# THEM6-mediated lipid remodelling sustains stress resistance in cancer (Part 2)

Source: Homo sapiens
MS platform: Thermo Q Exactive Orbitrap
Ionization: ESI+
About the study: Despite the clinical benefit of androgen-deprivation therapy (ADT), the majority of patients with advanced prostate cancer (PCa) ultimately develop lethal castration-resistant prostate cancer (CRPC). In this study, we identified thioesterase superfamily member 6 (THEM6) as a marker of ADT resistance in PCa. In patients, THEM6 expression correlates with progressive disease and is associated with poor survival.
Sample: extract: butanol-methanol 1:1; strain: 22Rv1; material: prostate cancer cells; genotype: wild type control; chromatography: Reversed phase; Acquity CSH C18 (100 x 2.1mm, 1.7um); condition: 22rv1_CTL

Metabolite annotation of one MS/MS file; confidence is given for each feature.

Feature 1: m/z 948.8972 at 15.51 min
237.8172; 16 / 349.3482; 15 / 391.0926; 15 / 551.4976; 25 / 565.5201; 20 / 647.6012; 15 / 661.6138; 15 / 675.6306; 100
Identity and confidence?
[M+NH4]+ of TG 57:1, C60H114O6 (rule-based lipid annotation). Sum composition; the individual chains are not resolved.
Assigned peaks: 349.3482 C24H45O+; 565.5201 C36H69O4+; 647.6012 C42H79O4+; 661.6138 C43H81O4+; 675.6306 C44H83O4+

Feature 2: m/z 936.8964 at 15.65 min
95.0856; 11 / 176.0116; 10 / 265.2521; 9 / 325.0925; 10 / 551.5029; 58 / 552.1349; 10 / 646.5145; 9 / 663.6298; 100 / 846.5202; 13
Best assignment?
Level 3: TG 56:0 | C59H114O6 | [M+NH4]+.
Assigned peaks: 95.0856 C7H11+; 265.2521 C18H33O+; 551.5029 C35H67O4+; 663.6298 C43H83O4+

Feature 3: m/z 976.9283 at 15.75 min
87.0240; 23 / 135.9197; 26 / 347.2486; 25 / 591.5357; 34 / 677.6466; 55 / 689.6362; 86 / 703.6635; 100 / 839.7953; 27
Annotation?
Ion formula C62H122NO6+; adduct and structure open. Class: Glycerolipids.
Assigned peaks: 591.5357 C38H71O4+; 677.6466 C44H85O4+; 703.6635 C46H87O4+

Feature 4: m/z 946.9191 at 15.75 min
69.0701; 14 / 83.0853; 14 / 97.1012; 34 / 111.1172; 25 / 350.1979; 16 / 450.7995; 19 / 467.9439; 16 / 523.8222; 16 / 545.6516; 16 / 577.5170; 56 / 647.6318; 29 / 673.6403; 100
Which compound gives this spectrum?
Ion formula C61H120NO5+; adduct and structure open. Class: Glycerolipids.
Assigned peaks: 69.0701 C5H9+; 83.0853 C6H11+; 97.1012 C7H13+; 111.1172 C8H15+; 577.5170 C37H69O4+; 647.6318 C43H83O3+; 673.6403 C44H83NO3+•

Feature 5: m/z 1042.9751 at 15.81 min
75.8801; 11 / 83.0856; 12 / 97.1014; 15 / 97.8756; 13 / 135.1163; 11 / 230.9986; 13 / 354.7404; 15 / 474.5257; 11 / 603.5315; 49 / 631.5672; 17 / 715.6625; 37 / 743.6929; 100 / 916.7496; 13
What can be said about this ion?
Likely formula C67H124O6 ([M+NH4]+, ion C67H128NO6+). Class: Glycerolipids.
Assigned peaks: 83.0856 C6H11+; 97.1014 C7H13+; 135.1163 C10H15+; 631.5672 C41H75O4+; 715.6625 C47H87O4+; 743.6929 C49H91O4+

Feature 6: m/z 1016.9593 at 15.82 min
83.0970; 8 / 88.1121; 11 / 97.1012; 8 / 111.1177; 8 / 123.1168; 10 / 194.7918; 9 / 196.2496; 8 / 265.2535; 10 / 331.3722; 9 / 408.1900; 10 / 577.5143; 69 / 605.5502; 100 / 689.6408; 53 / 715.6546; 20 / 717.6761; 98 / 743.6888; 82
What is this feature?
Ion formula C65H126NO6+; adduct and structure open. Class: Glycerolipids.
Assigned peaks: 97.1012 C7H13+; 111.1177 C8H15+; 123.1168 C9H15+; 265.2535 C18H33O+; 605.5502 C39H73O4+; 717.6761 C47H89O4+; 743.6888 C49H91O4+

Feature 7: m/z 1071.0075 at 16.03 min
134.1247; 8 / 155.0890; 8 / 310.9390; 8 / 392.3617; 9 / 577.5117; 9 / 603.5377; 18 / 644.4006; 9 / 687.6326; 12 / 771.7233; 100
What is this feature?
Likely formula C69H128O6 ([M+NH4]+, ion C69H132NO6+). Class: Glycerolipids.
Assigned peaks: 603.5377 C39H71O4+; 687.6326 C45H83O4+; 771.7233 C51H95O4+

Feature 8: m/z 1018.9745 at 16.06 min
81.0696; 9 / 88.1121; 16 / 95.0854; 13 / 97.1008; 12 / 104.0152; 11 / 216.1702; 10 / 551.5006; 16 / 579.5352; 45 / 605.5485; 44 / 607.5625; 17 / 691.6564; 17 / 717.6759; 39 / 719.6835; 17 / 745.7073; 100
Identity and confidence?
Ion formula C65H128NO6+; adduct and structure open. Class: Glycerolipids.
Assigned peaks: 81.0696 C6H9+; 95.0854 C7H11+; 97.1008 C7H13+; 579.5352 C37H71O4+; 605.5485 C39H73O4+; 717.6759 C47H89O4+; 745.7073 C49H93O4+

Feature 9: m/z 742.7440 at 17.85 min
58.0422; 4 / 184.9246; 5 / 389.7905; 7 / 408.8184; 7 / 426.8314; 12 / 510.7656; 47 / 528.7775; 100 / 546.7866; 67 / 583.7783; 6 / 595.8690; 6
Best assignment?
Unassigned.

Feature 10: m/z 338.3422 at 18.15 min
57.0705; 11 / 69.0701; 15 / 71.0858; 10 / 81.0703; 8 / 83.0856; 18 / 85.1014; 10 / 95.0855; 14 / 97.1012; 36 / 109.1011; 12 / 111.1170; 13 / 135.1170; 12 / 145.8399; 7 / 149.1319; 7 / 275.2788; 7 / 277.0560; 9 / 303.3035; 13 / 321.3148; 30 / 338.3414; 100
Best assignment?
Ion formula C22H44NO+; adduct and structure open. Class: Fatty Acyls.
Assigned peaks: 57.0705 C4H9+; 69.0701 C5H9+; 71.0858 C5H11+; 81.0703 C6H9+; 83.0856 C6H11+; 85.1014 C6H13+; 95.0855 C7H11+; 97.1012 C7H13+; 109.1011 C8H13+; 111.1170 C8H15+; 135.1170 C10H15+; 149.1319 C11H17+; 303.3035 C22H39+; 321.3148 C22H41O+; 338.3414 C22H44NO+ precursor
